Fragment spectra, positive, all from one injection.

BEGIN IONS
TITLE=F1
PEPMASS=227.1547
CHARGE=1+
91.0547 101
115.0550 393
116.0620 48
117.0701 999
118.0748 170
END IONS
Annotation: Ion C15H19N2+, likely [M+H]+ of C15H18N2; structure open. (p = 0.91). Eluted at 4.4 min.
Annotated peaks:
117.0701 C9H9+ (C6H10N2 lost)
115.0550 C9H7+ (C6H12N2 lost)
91.0547 C7H7+ (C8H12N2 lost)

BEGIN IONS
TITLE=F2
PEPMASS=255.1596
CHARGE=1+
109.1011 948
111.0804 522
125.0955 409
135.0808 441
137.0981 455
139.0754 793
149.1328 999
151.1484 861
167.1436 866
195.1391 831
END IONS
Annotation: Ion formula C14H23O4+; adduct and structure open. (p = 1.00). Eluted at 5.5 min.
Annotated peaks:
195.1391 C12H19O2+ (C2H4O2 lost)
167.1436 C11H19O+ (C3H4O3 lost)
151.1484 C11H19+ (C3H4O4 lost)
149.1328 C11H17+ (C3H6O4 lost)
139.0754 C8H11O2+ (C6H12O2 lost)
135.0808 C9H11O+ (C5H12O3 lost)
125.0955 C8H13O+ (C6H10O3 lost)
111.0804 C7H11O+ (C7H12O3 lost)
109.1011 C8H13+ (C6H10O4 lost)

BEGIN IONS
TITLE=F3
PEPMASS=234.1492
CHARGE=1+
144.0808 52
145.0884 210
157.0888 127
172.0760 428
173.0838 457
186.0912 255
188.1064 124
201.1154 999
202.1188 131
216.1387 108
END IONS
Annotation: Ion formula C14H20NO2+; adduct and structure open. Likely class: Indoles and derivatives. (p = 1.00). Eluted at 4.0 min.
Annotated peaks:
216.1387 C14H18NO+ (H2O lost)
201.1154 C13H15NO+•
188.1064 C12H14NO+ (C2H6O lost)
186.0912 C12H12NO+ (C2H8O lost)
173.0838 C11H11NO+•
172.0760 C11H10NO+ (C3H10O lost)
157.0888 C11H11N+•
145.0884 C10H11N+•
144.0808 C10H10N+ (C4H10O2 lost)

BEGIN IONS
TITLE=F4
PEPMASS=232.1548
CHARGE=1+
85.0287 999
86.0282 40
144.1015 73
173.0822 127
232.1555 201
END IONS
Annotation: Ion formula C11H22NO4+; adduct and structure open. (p = 1.00). Eluted at 0.7 min.
Annotated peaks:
232.1555 C11H22NO4+ precursor
144.1015 C7H14NO2+ (C4H8O2 lost)
85.0287 C4H5O2+ (C7H17NO2 lost)

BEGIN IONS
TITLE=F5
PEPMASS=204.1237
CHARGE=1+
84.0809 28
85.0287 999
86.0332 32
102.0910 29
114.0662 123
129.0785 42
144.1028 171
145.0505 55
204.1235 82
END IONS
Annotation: Ion formula C9H18NO4+; adduct and structure open. (p = 1.00). Eluted at 0.3 min.
Annotated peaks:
204.1235 C9H18NO4+ precursor
145.0505 C6H9O4+ (C3H9N lost)
144.1028 C7H14NO2+ (C2H4O2 lost)
85.0287 C4H5O2+ (C5H13NO2 lost)

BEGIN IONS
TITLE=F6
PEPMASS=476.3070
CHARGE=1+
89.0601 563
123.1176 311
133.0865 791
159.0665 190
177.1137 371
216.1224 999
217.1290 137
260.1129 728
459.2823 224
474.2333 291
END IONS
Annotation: Ion formula C20H46NO11+; adduct and structure open. (p = 0.93). Eluted at 3.6 min.
Annotated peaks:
459.2823 C20H43O11+ (NH3 lost)
260.1129 C11H18NO6+
216.1224 C10H18NO4+
133.0865 C6H13O3+
123.1176 C9H15+
89.0601 C4H9O2+

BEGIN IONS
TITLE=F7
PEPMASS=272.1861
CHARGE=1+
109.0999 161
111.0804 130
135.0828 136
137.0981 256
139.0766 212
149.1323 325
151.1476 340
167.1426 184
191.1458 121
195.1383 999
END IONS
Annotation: Ion C14H26NO4+, likely [M+NH4]+ of C14H22O4; structure open. (p = 0.97). Eluted at 5.5 min.
Annotated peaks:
195.1383 C12H19O2+ (C2H7NO2 lost)
167.1426 C11H19O+ (C3H7NO3 lost)
151.1476 C11H19+ (C3H7NO4 lost)
149.1323 C11H17+ (C3H9NO4 lost)
111.0804 C7H11O+ (C7H15NO3 lost)

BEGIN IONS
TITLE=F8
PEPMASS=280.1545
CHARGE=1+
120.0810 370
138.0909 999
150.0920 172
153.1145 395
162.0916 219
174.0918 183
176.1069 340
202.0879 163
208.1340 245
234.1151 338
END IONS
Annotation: Ion formula C15H22NO4+; adduct and structure open. (p = 0.99). Eluted at 4.2 min.
Annotated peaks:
208.1340 C12H18NO2+ (C3H4O2 lost)
176.1069 C11H14NO+ (C4H8O3 lost)
174.0918 C11H12NO+ (C4H10O3 lost)
162.0916 C10H12NO+ (C5H10O3 lost)
150.0920 C9H12NO+ (C6H10O3 lost)
138.0909 C8H12NO+ (C7H10O3 lost)
120.0810 C8H10N+ (C7H12O4 lost)

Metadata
Source given for the study: food metagenome
MS platform: maXis
Material: Butter_stick_salted
Setting: solid material, frozen
Extract: ethanol-water (19:1)
Method: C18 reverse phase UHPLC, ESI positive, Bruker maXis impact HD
Dataset: GFOP - Food - Beverage - Data set 1
Repository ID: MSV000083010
